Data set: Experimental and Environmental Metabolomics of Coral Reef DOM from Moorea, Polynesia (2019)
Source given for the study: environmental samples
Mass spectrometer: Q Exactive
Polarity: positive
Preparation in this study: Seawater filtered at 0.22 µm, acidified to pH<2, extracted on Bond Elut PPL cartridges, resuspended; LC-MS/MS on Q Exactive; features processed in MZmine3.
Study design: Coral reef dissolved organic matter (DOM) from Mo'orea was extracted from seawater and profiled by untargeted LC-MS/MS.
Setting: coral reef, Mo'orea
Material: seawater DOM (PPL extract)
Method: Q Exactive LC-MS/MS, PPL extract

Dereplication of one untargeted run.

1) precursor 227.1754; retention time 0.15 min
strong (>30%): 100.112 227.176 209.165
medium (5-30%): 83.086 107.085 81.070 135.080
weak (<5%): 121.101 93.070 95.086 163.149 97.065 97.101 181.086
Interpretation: The ion is C12H23N2O2+.
Peak assignments: 227.176 precursor; 209.165 C12H21N2O+ (loss of H2O); 107.085 C8H11+ (loss of C4H12N2O2); 100.112 C6H14N+ (loss of C6H9NO2); 95.086 C7H11+ (loss of C5H12N2O2); 93.070 C7H9+ (loss of C5H14N2O2); 83.086 C6H11+ (loss of C6H12N2O2); 81.070 C6H9+ (loss of C6H14N2O2)

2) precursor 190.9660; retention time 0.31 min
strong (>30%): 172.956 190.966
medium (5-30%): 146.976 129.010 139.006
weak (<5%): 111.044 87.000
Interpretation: Ion C7H5Cl2O2+, likely [M+H]+ of C7H4Cl2O2; structure open. Class: Benzene and substituted derivatives.
Ranked candidates for C7H4Cl2O2 [M+H]+: 2,4-Dichlorobenzoic acid, O=C(O)c1ccc(Cl)cc1Cl (0.30); 2,6-dichlorobenzoic acid, O=C(O)c1c(Cl)cccc1Cl (0.10); 2,5-dichlorobenzoic acid, O=C(O)c1cc(Cl)ccc1Cl (0.09); 3,4-dichlorobenzoic acid, O=C(O)c1ccc(Cl)c(Cl)c1 (0.05); 2,3-dichlorobenzoic acid, O=C(O)c1cccc(Cl)c1Cl (0.05); something else (0.41)
Peak assignments: 190.966 precursor; 172.956 C7H3Cl2O+ (loss of H2O); 146.976 C6H5Cl2+ (loss of CO2)

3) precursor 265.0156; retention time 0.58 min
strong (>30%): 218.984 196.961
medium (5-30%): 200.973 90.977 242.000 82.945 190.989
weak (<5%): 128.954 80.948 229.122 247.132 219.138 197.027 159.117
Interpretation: Unknown.

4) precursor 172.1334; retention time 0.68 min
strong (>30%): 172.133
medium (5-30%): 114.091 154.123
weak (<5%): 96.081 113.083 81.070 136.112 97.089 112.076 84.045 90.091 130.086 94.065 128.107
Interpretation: The ion is C9H18NO2+.
Peak assignments: 172.133 precursor; 154.123 C9H16NO+ (loss of H2O); 136.112 C9H14N+ (loss of 2 H2O); 130.086 C6H12NO2+ (loss of C3H6); 128.107 C7H14NO+ (loss of C2H4O); 114.091 C6H12NO+ (loss of C3H6O); 112.076 C6H10NO+ (loss of C3H8O); 96.081 C6H10N+ (loss of C3H8O2); 94.065 C6H8N+ (loss of C3H10O2); 90.091 C4H12NO+ (loss of C5H6O); 84.045 C4H6NO+ (loss of C5H12O); 81.070 C6H9+ (loss of C3H9NO2)

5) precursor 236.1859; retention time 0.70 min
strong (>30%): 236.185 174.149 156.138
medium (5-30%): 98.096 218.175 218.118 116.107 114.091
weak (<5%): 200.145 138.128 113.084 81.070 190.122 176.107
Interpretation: Ion C11H26NO4+, likely [M+H]+ of C11H25NO4; structure open.
Ranked candidates for C11H25NO4 [M+H]+: CC(O)CN(CC(C)O)CC(C)OCCO (0.38); something else (0.62)
Peak assignments: 236.185 precursor; 218.175 C11H24NO3+ (loss of H2O); 174.149 C9H20NO2+ (loss of C2H6O2); 156.138 C9H18NO+ (loss of C2H8O3); 138.128 C9H16N+ (loss of C2H10O4); 116.107 C6H14NO+ (loss of C5H12O3); 114.091 C6H12NO+ (loss of C5H14O3); 98.096 C6H12N+ (loss of C5H14O4)

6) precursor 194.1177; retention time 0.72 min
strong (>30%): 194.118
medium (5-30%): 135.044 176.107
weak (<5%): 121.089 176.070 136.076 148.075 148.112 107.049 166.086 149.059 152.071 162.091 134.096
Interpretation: Ion C11H16NO2+, likely [M+H]+ of C11H15NO2; structure open.
Ranked candidates for C11H15NO2 [M+H]+: 2-phenyl-2-(propylamino)acetic acid, CCCNC(C(=O)O)c1ccccc1 (0.13); 2-phenyl-2-(trimethylazaniumyl)acetate, C[N+](C)(C)C(C(=O)[O-])c1ccccc1 (0.07); something else (0.80)
Peak assignments: 194.118 precursor; 176.107 C11H14NO+ (loss of H2O); 166.086 C9H12NO2+ (loss of C2H4); 162.091 C10H12NO+ (loss of CH4O); 152.071 C8H10NO2+ (loss of C3H6); 149.059 C9H9O2+ (loss of C2H7N); 148.112 C10H14N+ (loss of CH2O2); 148.075 C9H10NO+ (loss of C2H6O); 136.076 C8H10NO+ (loss of C3H6O); 135.044 C8H7O2+ (loss of C3H9N); 134.096 C9H12N+ (loss of C2H4O2); 107.049 C7H7O+ (loss of C4H9NO)

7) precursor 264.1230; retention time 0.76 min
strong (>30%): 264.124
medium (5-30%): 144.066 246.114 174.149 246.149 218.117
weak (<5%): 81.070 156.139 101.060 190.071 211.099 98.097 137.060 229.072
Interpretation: The ion is C14H18NO4+.
Peak assignments: 264.124 precursor; 246.114 C14H16NO3+ (loss of H2O); 218.117 C13H16NO2+ (loss of CH2O2); 211.099 C14H13NO+•; 144.066 C6H10NO3+ (loss of C8H8O); 137.060 C8H9O2+ (loss of C6H9NO2); 101.060 C5H9O2+ (loss of C9H9NO2); 98.097 C6H12N+ (loss of C8H6O4); 81.070 C6H9+ (loss of C8H9NO4)

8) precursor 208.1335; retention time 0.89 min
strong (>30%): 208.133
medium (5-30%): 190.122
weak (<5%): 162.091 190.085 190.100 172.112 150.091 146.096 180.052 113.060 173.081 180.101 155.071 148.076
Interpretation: The ion is C12H18NO2+.
Peak assignments: 208.133 precursor; 190.122 C12H16NO+ (loss of H2O); 190.100 C12H14O2+•; 172.112 C12H14N+ (loss of 2 H2O); 162.091 C10H12NO+ (loss of C2H6O); 150.091 C9H12NO+ (loss of C3H6O); 148.076 C9H10NO+ (loss of C3H8O); 146.096 C10H12N+ (loss of C2H6O2); 113.060 C6H9O2+ (loss of C6H9N)

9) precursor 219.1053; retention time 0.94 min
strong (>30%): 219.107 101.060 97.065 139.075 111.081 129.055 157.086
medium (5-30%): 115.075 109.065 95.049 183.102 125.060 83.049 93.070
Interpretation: No confident match or formula.

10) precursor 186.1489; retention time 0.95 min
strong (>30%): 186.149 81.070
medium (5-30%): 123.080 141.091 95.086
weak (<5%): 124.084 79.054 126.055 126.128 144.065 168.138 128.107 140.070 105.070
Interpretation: The ion is C10H20NO2+.
Peak assignments: 186.149 precursor; 168.138 C10H18NO+ (loss of H2O); 141.091 C8H13O2+ (loss of C2H7N); 128.107 C7H14NO+ (loss of C3H6O); 126.128 C8H16N+ (loss of C2H4O2); 105.070 C8H9+ (loss of C2H11NO2); 95.086 C7H11+ (loss of C3H9NO2); 81.070 C6H9+ (loss of C4H11NO2); 79.054 C6H7+ (loss of C4H13NO2)

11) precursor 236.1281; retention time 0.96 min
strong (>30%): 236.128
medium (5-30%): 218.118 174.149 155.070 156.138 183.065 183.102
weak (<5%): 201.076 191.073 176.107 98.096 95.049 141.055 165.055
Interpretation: The ion is C13H18NO3+.
Peak assignments: 236.128 precursor; 218.118 C13H16NO2+ (loss of H2O); 183.102 C10H15O3+ (loss of C3H3N); 176.107 C11H14NO+ (loss of C2H4O2); 165.055 C9H9O3+ (loss of C4H9N); 155.070 C8H11O3+ (loss of C5H7N); 141.055 C7H9O3+ (loss of C6H9N); 98.096 C6H12N+ (loss of C7H6O3); 95.049 C6H7O+ (loss of C7H11NO2)

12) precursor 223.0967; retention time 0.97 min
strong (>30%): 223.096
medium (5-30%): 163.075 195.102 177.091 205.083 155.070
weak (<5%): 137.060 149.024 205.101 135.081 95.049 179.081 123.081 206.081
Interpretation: The ion is C12H15O4+.
Peak assignments: 223.096 precursor; 195.102 C11H15O3+ (loss of CO); 177.091 C11H13O2+ (loss of CH2O2); 163.075 C10H11O2+ (loss of C2H4O2); 155.070 C8H11O3+ (loss of C4H4O); 149.024 C8H5O3+ (loss of C4H10O); 137.060 C8H9O2+ (loss of C4H6O2); 95.049 C6H7O+ (loss of C6H8O3)

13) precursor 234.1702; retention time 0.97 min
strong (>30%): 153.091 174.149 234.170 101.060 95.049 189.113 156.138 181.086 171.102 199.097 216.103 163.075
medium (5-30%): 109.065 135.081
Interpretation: Ion C11H24NO4+, likely [M+H]+ of C11H23NO4; structure open.
Peak assignments: 234.170 precursor; 189.113 C9H17O4+ (loss of C2H7N); 174.149 C9H20NO2+ (loss of C2H4O2); 171.102 C9H15O3+ (loss of C2H9NO); 156.138 C9H18NO+ (loss of C2H6O3); 109.065 C7H9O+ (loss of C4H15NO3); 101.060 C5H9O2+ (loss of C6H15NO2); 95.049 C6H7O+ (loss of C5H17NO3)

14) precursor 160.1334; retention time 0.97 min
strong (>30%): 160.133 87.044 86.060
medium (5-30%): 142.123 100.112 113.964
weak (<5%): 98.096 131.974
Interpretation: The ion is C8H18NO2+.
Peak assignments: 160.133 precursor; 142.123 C8H16NO+ (loss of H2O); 100.112 C6H14N+ (loss of C2H4O2); 87.044 C4H7O2+ (loss of C4H11N); 86.060 C4H8NO+ (loss of C4H10O)

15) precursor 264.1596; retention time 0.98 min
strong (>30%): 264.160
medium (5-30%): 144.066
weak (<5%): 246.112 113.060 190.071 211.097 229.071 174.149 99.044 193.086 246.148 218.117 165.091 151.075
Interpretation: The ion is C15H22NO3+.
Peak assignments: 264.160 precursor; 246.148 C15H20NO2+ (loss of H2O); 218.117 C13H16NO2+ (loss of C2H6O); 193.086 C11H13O3+ (loss of C4H9N); 151.075 C9H11O2+ (loss of C6H11NO); 144.066 C6H10NO3+ (loss of C9H12); 113.060 C6H9O2+ (loss of C9H13NO); 99.044 C5H7O2+ (loss of C10H15NO)

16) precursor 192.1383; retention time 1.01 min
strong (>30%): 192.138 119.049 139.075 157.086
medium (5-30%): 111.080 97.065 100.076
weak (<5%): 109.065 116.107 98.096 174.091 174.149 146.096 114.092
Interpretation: The ion is C12H18NO+. Class: Benzene and substituted derivatives.
Peak assignments: 192.138 precursor; 119.049 C8H7O+ (loss of C4H11N); 116.107 C6H14NO+ (loss of C6H4); 111.080 C7H11O+ (loss of C5H7N); 109.065 C7H9O+ (loss of C5H9N); 100.076 C5H10NO+ (loss of C7H8); 98.096 C6H12N+ (loss of C6H6O); 97.065 C6H9O+ (loss of C6H9N)

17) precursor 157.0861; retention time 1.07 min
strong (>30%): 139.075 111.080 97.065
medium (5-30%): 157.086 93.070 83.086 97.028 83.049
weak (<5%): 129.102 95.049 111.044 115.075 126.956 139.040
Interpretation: The ion is C8H13O3+.
Peak assignments: 157.086 precursor; 111.080 C7H11O+ (loss of CH2O2); 111.044 C6H7O2+ (loss of C2H6O); 97.065 C6H9O+ (loss of C2H4O2); 97.028 C5H5O2+ (loss of C3H8O); 95.049 C6H7O+ (loss of C2H6O2); 93.070 C7H9+ (loss of CH2O2 + H2O); 83.086 C6H11+ (loss of C2H2O3); 83.049 C5H7O+ (loss of C3H6O2)

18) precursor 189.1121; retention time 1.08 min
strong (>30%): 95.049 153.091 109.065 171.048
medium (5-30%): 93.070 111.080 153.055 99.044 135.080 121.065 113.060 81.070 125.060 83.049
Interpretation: The ion is C9H17O4+.
Peak assignments: 121.065 C8H9O+ (loss of CH8O3); 113.060 C6H9O2+ (loss of C3H8O2); 111.080 C7H11O+ (loss of C2H6O3); 109.065 C7H9O+ (loss of C2H8O3); 99.044 C5H7O2+ (loss of C4H10O2); 95.049 C6H7O+ (loss of C3H10O3); 93.070 C7H9+ (loss of C2H8O4); 83.049 C5H7O+ (loss of C4H10O3); 81.070 C6H9+ (loss of C3H8O4)

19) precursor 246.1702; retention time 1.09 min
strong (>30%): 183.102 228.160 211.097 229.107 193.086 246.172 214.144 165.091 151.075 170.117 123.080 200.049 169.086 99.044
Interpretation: The ion is C12H24NO4+.
Peak assignments: 246.172 precursor; 228.160 C12H22NO3+ (loss of H2O); 214.144 C11H20NO3+ (loss of CH4O); 183.102 C10H15O3+ (loss of C2H9NO); 170.117 C9H16NO2+ (loss of C3H8O2); 169.086 C9H13O3+ (loss of C3H11NO); 151.075 C9H11O2+ (loss of C3H13NO2); 99.044 C5H7O2+ (loss of C7H17NO2)

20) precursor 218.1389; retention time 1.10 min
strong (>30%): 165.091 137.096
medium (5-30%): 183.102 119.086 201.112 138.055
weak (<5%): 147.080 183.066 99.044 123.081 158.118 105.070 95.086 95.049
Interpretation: The ion is C10H20NO4+.
Peak assignments: 201.112 C10H17O4+ (loss of NH3); 183.102 C10H15O3+ (loss of H2O + NH3); 147.080 C10H11O+ (loss of H9NO3); 137.096 C9H13O+ (loss of CH7NO3); 119.086 C9H11+ (loss of CH9NO4); 99.044 C5H7O2+ (loss of C5H13NO2)

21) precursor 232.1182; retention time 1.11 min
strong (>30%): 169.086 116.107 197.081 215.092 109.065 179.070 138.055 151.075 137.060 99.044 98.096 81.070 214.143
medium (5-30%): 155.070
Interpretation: The ion is C10H18NO5+.
Peak assignments: 215.092 C10H15O5+ (loss of NH3); 197.081 C10H13O4+ (loss of H2O + NH3); 179.070 C10H11O3+ (loss of 2 H2O + NH3); 169.086 C9H13O3+ (loss of CH5NO2); 155.070 C8H11O3+ (loss of C2H7NO2); 151.075 C9H11O2+ (loss of CH7NO3); 137.060 C8H9O2+ (loss of C2H9NO3); 109.065 C7H9O+ (loss of C3H9NO4); 99.044 C5H7O2+ (loss of C5H11NO3); 81.070 C6H9+ (loss of C4H9NO5)

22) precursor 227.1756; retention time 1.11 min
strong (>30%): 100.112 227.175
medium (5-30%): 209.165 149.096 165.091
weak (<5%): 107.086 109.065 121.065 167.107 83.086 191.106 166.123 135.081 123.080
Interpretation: The ion is C12H23N2O2+.
Peak assignments: 227.175 precursor; 209.165 C12H21N2O+ (loss of H2O); 167.107 C10H15O2+ (loss of C2H8N2); 166.123 C10H16NO+ (loss of C2H7NO); 121.065 C8H9O+ (loss of C4H14N2O); 109.065 C7H9O+ (loss of C5H14N2O); 107.086 C8H11+ (loss of C4H12N2O2); 100.112 C6H14N+ (loss of C6H9NO2); 83.086 C6H11+ (loss of C6H12N2O2)

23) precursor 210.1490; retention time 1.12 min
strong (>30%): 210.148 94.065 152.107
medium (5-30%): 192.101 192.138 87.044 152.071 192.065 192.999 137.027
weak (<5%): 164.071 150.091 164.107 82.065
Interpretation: The ion is C12H20NO2+.
Peak assignments: 210.148 precursor; 192.138 C12H18NO+ (loss of H2O); 152.107 C9H14NO+ (loss of C3H6O); 152.071 C8H10NO2+ (loss of C4H10); 94.065 C6H8N+ (loss of C6H12O2); 87.044 C4H7O2+ (loss of C8H13N)

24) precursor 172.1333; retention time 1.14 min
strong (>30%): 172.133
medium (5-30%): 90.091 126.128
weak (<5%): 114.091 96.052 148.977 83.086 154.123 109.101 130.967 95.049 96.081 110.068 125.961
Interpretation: The ion is C9H18NO2+.
Peak assignments: 172.133 precursor; 154.123 C9H16NO+ (loss of H2O); 126.128 C8H16N+ (loss of CH2O2); 114.091 C6H12NO+ (loss of C3H6O); 109.101 C8H13+ (loss of CH5NO2); 96.081 C6H10N+ (loss of C3H8O2); 95.049 C6H7O+ (loss of C3H11NO); 90.091 C4H12NO+ (loss of C5H6O); 83.086 C6H11+ (loss of C3H7NO2)

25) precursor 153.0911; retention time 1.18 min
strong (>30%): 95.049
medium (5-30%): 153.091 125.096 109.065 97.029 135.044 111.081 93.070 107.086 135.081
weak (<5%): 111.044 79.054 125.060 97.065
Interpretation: The ion is C9H13O2+.
Peak assignments: 125.096 C8H13O+ (loss of CO); 111.081 C7H11O+ (loss of C2H2O); 111.044 C6H7O2+ (loss of C3H6); 109.065 C7H9O+ (loss of C2H4O); 107.086 C8H11+ (loss of CH2O2); 97.029 C5H5O2+ (loss of C4H8); 95.049 C6H7O+ (loss of C3H6O); 93.070 C7H9+ (loss of C2H4O2); 79.054 C6H7+ (loss of C3H6O2)

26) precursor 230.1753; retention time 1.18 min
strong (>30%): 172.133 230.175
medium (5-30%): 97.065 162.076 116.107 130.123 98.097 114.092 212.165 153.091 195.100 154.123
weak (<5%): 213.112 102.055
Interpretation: Ion C12H24NO3+, likely [M+H]+ of C12H23NO3; structure open.
Peak assignments: 230.175 precursor; 212.165 C12H22NO2+ (loss of H2O); 172.133 C9H18NO2+ (loss of C3H6O); 154.123 C9H16NO+ (loss of C3H8O2); 130.123 C7H16NO+ (loss of C5H8O2); 116.107 C6H14NO+ (loss of C6H10O2); 114.092 C6H12NO+ (loss of C6H12O2); 102.055 C4H8NO2+ (loss of C8H16O); 98.097 C6H12N+ (loss of C6H12O3); 97.065 C6H9O+ (loss of C6H15NO2)

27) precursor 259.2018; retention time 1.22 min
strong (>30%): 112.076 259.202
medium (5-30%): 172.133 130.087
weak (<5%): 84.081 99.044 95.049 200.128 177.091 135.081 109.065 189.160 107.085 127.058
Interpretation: The ion is C13H27N2O3+.
Peak assignments: 259.202 precursor; 172.133 C9H18NO2+ (loss of C4H9NO); 130.087 C6H12NO2+ (loss of C7H15NO); 112.076 C6H10NO+ (loss of C7H17NO2); 99.044 C5H7O2+ (loss of C8H20N2O); 95.049 C6H7O+ (loss of C7H20N2O2); 84.081 C5H10N+ (loss of C8H17NO3)

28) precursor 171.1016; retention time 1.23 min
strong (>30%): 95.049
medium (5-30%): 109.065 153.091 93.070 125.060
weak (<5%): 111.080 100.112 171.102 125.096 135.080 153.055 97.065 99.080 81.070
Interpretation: The ion is C9H15O3+.
Ranked candidates for C9H14O3 [M+H]+: nonane-2,5,8-trione, CC(=O)CCC(=O)CCC(C)=O (0.11); something else (0.89)
Peak assignments: 171.102 precursor; 111.080 C7H11O+ (loss of C2H4O2); 109.065 C7H9O+ (loss of C2H6O2); 95.049 C6H7O+ (loss of C3H8O2); 93.070 C7H9+ (loss of C2H6O3)

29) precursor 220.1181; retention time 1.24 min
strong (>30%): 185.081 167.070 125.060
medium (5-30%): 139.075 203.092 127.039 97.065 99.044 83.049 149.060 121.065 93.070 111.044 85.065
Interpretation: The ion is C9H18NO5+.
Peak assignments: 203.092 C9H15O5+ (loss of NH3); 185.081 C9H13O4+ (loss of H2O + NH3); 167.070 C9H11O3+ (loss of 2 H2O + NH3); 149.060 C9H9O2+ (loss of H9NO3); 127.039 C6H7O3+ (loss of C3H11NO2); 121.065 C8H9O+ (loss of CH9NO4); 111.044 C6H7O2+ (loss of C3H11NO3); 99.044 C5H7O2+ (loss of C4H11NO3); 97.065 C6H9O+ (loss of C3H9NO4); 93.070 C7H9+ (loss of C2H9NO5); 85.065 C5H9O+ (loss of C4H9NO4); 83.049 C5H7O+ (loss of C4H11NO4)

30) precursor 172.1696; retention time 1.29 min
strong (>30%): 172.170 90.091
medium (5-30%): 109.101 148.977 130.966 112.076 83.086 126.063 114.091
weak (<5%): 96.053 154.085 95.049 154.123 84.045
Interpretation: Ion C10H22NO+, likely [M+H]+ of C10H21NO; structure open.
Peak assignments: 172.170 precursor; 114.091 C6H12NO+ (loss of C4H10); 109.101 C8H13+ (loss of C2H9NO); 90.091 C4H12NO+ (loss of C6H10); 83.086 C6H11+ (loss of C4H11NO)

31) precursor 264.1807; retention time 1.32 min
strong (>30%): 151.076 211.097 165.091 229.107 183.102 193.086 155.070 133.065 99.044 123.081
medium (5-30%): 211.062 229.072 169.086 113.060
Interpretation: The ion is C12H26NO5+. Another ion of the same compound would help confirm this.
Peak assignments: 183.102 C10H15O3+ (loss of C2H11NO2); 169.086 C9H13O3+ (loss of C3H13NO2); 151.076 C9H11O2+ (loss of C3H15NO3); 133.065 C9H9O+ (loss of C3H17NO4); 113.060 C6H9O2+ (loss of C6H17NO3); 99.044 C5H7O2+ (loss of C7H19NO3)

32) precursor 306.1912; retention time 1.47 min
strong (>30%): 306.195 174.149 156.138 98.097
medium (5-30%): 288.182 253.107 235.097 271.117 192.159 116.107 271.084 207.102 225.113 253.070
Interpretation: Unassigned.

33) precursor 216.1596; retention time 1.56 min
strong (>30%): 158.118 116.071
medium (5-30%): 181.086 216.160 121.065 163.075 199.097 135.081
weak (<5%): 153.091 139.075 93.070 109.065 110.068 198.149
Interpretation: Ion C11H22NO3+, likely [M+H]+ of C11H21NO3; structure open.
Ranked candidates for C11H21NO3 [M+H]+: CC(=O)CC(C)NC(CC(C)C)C(=O)O (0.18); CCC(C)C(NC(C)CC(C)=O)C(=O)O (0.04); something else (0.78)
Peak assignments: 216.160 precursor; 158.118 C8H16NO2+ (loss of C3H6O); 121.065 C8H9O+ (loss of C3H13NO2); 116.071 C5H10NO2+ (loss of C6H12O)
